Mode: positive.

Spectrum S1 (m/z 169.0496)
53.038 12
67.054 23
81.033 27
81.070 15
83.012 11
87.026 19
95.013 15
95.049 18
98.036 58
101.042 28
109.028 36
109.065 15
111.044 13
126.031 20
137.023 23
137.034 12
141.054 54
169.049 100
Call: Ion C8H9O4+, likely [M+H]+ of C8H8O4; structure open. Eluted at 1.6 min.
Fragment ions: 169.049 precursor; 141.054 C7H9O3+ (loss of CO); 137.023 C7H5O3+ (loss of CH4O); 126.031 C6H6O3+•; 111.044 C6H7O2+ (loss of C2H2O2); 109.028 C6H5O2+ (loss of C2H4O2); 95.049 C6H7O+ (loss of C2H2O3); 95.013 C5H3O2+ (loss of C3H6O2); 83.012 C4H3O2+ (loss of C4H6O2); 81.070 C6H9+ (loss of C2O4); 81.033 C5H5O+ (loss of C3H4O3); 67.054 C5H7+; 53.038 C4H5+
Ranked candidates for C8H8O4 [M+H]+: 30% 2,6-Dimethoxyquinone, COC1=CC(=O)C=C(OC)C1=O; 15% 4,5-dimethoxycyclohexa-3,5-diene-1,2-dione, COC1=CC(=O)C(=O)C=C1OC; 6% 2,5-Dimethoxy-1,4-benzoquinone, COC1=CC(=O)C(OC)=CC1=O; 6% 3,4-dimethoxycyclohexa-3,5-diene-1,2-dione, COC1=C(OC)C(=O)C(=O)C=C1; 4% 3,5-dimethoxycyclohexa-3,5-diene-1,2-dione, COC1=CC(=O)C(=O)C(OC)=C1; 39% something else

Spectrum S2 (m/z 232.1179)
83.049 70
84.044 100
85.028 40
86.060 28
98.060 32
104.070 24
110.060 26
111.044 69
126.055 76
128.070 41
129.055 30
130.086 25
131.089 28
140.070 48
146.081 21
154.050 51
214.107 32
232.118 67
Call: The ion is C10H18NO5+. Eluted at 1.6 min.
Fragment ions: 232.118 precursor; 214.107 C10H16NO4+ (loss of H2O); 154.050 C7H8NO3+ (loss of C3H10O2); 146.081 C6H12NO3+ (loss of C4H6O2); 140.070 C7H10NO2+ (loss of C3H8O3); 130.086 C6H12NO2+; 129.055 C6H9O3+; 128.070 C6H10NO2+; 126.055 C6H8NO2+; 111.044 C6H7O2+; 110.060 C6H8NO+; 104.070 C4H10NO2+; 98.060 C5H8NO+; 86.060 C4H8NO+; 85.028 C4H5O2+; 84.044 C4H6NO+; 83.049 C5H7O+

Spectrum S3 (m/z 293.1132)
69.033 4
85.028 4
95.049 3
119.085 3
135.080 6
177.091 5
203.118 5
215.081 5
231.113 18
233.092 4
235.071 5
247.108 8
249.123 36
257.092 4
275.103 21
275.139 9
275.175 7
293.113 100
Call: The ion is C14H17N2O5+. Eluted at 1.6 min.
Fragment ions: 293.113 precursor; 275.103 C14H15N2O4+ (loss of H2O); 257.092 C14H13N2O3+ (loss of 2 H2O); 249.123 C13H17N2O3+ (loss of CO2); 247.108 C13H15N2O3+ (loss of CH2O2); 235.071 C11H11N2O4+ (loss of C3H6O); 233.092 C12H13N2O3+ (loss of C2H4O2); 231.113 C13H15N2O2+ (loss of CH2O3); 215.081 C12H11N2O2+ (loss of C2H6O3); 203.118 C12H15N2O+ (loss of C2H2O4); 177.091 C11H13O2+; 135.080 C9H11O+; 119.085 C9H11+; 95.049 C6H7O+; 85.028 C4H5O2+; 69.033 C4H5O+

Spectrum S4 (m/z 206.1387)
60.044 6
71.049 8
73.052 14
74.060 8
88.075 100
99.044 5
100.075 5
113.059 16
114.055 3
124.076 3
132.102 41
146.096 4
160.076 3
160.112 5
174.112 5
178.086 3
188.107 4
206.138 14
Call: The ion is C9H20NO4+. Eluted at 1.6 min.
Fragment ions: 206.138 precursor; 174.112 C8H16NO3+ (loss of CH4O); 132.102 C6H14NO2+ (loss of C3H6O2); 113.059 C6H9O2+ (loss of C3H11NO2); 100.075 C5H10NO+; 99.044 C5H7O2+; 88.075 C4H10NO+; 74.060 C3H8NO+; 71.049 C4H7O+; 60.044 C2H6NO+

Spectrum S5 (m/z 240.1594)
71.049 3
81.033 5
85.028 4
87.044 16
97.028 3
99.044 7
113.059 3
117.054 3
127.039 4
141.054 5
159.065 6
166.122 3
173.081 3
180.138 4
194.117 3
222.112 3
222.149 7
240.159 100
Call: The ion is C13H22NO3+. Eluted at 1.6 min.
Fragment ions: 240.159 precursor; 222.149 C13H20NO2+ (loss of H2O); 194.117 C11H16NO2+ (loss of C2H6O); 180.138 C11H18NO+ (loss of C2H4O2); 166.122 C10H16NO+ (loss of C3H6O2); 141.054 C7H9O3+ (loss of C6H13N); 127.039 C6H7O3+; 117.054 C5H9O3+; 113.059 C6H9O2+; 99.044 C5H7O2+; 97.028 C5H5O2+; 87.044 C4H7O2+; 85.028 C4H5O2+; 81.033 C5H5O+; 71.049 C4H7O+

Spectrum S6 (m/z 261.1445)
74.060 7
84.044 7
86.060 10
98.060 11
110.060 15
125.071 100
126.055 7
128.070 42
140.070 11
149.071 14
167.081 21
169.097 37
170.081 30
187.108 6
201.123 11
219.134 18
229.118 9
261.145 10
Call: Ion C11H21N2O5+, likely [M+H]+ of C11H20N2O5; structure open. Eluted at 1.6 min.
Fragment ions: 261.145 precursor; 229.118 C10H17N2O4+ (loss of CH4O); 219.134 C9H19N2O4+ (loss of C2H2O); 201.123 C9H17N2O3+ (loss of C2H4O2); 187.108 C8H15N2O3+ (loss of C3H6O2); 170.081 C8H12NO3+ (loss of C3H9NO2); 169.097 C8H13N2O2+ (loss of C3H8O3); 167.081 C8H11N2O2+ (loss of C3H10O3); 149.071 C8H9N2O+; 140.070 C7H10NO2+; 128.070 C6H10NO2+; 126.055 C6H8NO2+; 125.071 C6H9N2O+; 110.060 C6H8NO+; 98.060 C5H8NO+; 86.060 C4H8NO+; 84.044 C4H6NO+; 74.060 C3H8NO+

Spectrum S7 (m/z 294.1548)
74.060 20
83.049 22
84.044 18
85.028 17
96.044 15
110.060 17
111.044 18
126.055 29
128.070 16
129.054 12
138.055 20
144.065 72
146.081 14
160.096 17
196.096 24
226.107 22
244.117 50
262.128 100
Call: Ion C12H24NO7+, likely [M+H]+ of C12H23NO7; structure open. Likely class: Organooxygen compounds. Eluted at 1.5 min.
Fragment ions: 262.128 C11H20NO6+ (loss of CH4O); 244.117 C11H18NO5+ (loss of CH6O2); 226.107 C11H16NO4+ (loss of CH8O3); 196.096 C10H14NO3+ (loss of C2H10O4); 160.096 C7H14NO3+; 146.081 C6H12NO3+; 144.065 C6H10NO3+; 138.055 C7H8NO2+; 129.054 C6H9O3+; 128.070 C6H10NO2+; 126.055 C6H8NO2+; 111.044 C6H7O2+; 110.060 C6H8NO+; 96.044 C5H6NO+; 85.028 C4H5O2+; 84.044 C4H6NO+; 83.049 C5H7O+; 74.060 C3H8NO+

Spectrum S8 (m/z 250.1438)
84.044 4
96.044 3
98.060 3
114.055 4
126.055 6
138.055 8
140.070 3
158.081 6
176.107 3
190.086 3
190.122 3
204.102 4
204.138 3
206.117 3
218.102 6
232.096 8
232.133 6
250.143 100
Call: The ion is C14H20NO3+. Eluted at 1.6 min.
Fragment ions: 250.143 precursor; 232.133 C14H18NO2+ (loss of H2O); 206.117 C12H16NO2+ (loss of C2H4O); 204.138 C13H18NO+ (loss of CH2O2); 204.102 C12H14NO2+ (loss of C2H6O); 190.122 C12H16NO+ (loss of C2H4O2); 190.086 C11H12NO2+ (loss of C3H8O); 176.107 C11H14NO+ (loss of C3H6O2); 158.081 C7H12NO3+ (loss of C7H8); 140.070 C7H10NO2+; 138.055 C7H8NO2+; 126.055 C6H8NO2+; 114.055 C5H8NO2+; 98.060 C5H8NO+; 96.044 C5H6NO+; 84.044 C4H6NO+

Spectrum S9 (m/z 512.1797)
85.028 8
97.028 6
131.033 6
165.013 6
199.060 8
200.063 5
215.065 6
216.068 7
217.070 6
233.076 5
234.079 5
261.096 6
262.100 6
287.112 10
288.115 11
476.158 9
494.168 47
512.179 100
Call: Best formula C22H22FN9O5 as [M+H]+; not identified further. Eluted at 1.6 min.
Fragment ions: 512.179 precursor; 494.168 C22H21FN9O4+ (loss of H2O); 476.158 C22H19FN9O3+ (loss of 2 H2O); 287.112 C12H13N7O2+•; 261.096 C10H11N7O2+•; 234.079 C10H9FN5O+; 217.070 C8H7N7O+•; 216.068 C10H7FN5+; 199.060 C9H11O5+; 131.033 C5H7O4+; 97.028 C5H5O2+; 85.028 C4H5O2+

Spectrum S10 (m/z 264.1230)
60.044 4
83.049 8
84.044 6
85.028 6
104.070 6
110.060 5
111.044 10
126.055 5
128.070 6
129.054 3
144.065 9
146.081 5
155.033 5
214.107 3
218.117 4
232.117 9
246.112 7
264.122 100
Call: The ion is C14H18NO4+. Eluted at 1.6 min.
Fragment ions: 264.122 precursor; 246.112 C14H16NO3+ (loss of H2O); 218.117 C13H16NO2+ (loss of CH2O2); 214.107 C10H16NO4+ (loss of C4H2); 155.033 C7H7O4+; 146.081 C6H12NO3+; 144.065 C6H10NO3+; 129.054 C6H9O3+; 128.070 C6H10NO2+; 126.055 C6H8NO2+; 111.044 C6H7O2+; 110.060 C6H8NO+; 104.070 C4H10NO2+; 85.028 C4H5O2+; 84.044 C4H6NO+; 83.049 C5H7O+; 60.044 C2H6NO+

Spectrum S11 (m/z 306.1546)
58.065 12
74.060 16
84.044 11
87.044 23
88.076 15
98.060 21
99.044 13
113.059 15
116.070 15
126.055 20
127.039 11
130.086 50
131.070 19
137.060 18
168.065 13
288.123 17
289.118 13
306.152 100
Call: The ion is C13H24NO7+. Eluted at 1.6 min.
Fragment ions: 306.152 precursor; 168.065 C8H10NO3+; 137.060 C8H9O2+; 131.070 C6H11O3+; 130.086 C6H12NO2+; 127.039 C6H7O3+; 126.055 C6H8NO2+; 116.070 C5H10NO2+; 113.059 C6H9O2+; 99.044 C5H7O2+; 98.060 C5H8NO+; 88.076 C4H10NO+; 87.044 C4H7O2+; 84.044 C4H6NO+; 74.060 C3H8NO+; 58.065 C3H8N+

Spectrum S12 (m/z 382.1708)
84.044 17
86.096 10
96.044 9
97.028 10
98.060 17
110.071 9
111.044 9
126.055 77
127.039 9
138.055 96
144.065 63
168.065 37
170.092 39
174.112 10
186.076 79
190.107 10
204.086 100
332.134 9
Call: Ion C15H28NO10+, likely [M+H]+ of C15H27NO10; structure open. Eluted at 1.6 min.
Fragment ions: 332.134 C14H22NO8+ (loss of CH6O2); 204.086 C8H14NO5+; 190.107 C8H16NO4+; 186.076 C8H12NO4+; 174.112 C8H16NO3+; 168.065 C8H10NO3+; 144.065 C6H10NO3+; 138.055 C7H8NO2+; 127.039 C6H7O3+; 126.055 C6H8NO2+; 111.044 C6H7O2+; 98.060 C5H8NO+; 97.028 C5H5O2+; 96.044 C5H6NO+; 86.096 C5H12N+; 84.044 C4H6NO+

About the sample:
Instrument: Orbitrap Fusion Lumos
Study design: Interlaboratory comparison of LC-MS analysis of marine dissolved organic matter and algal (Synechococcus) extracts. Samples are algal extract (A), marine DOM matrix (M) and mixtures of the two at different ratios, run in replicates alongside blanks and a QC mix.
Sample metadata: material: marine dissolved organic matter; method: positive mode, MS2, Orbitrap Fusion Lumos
Data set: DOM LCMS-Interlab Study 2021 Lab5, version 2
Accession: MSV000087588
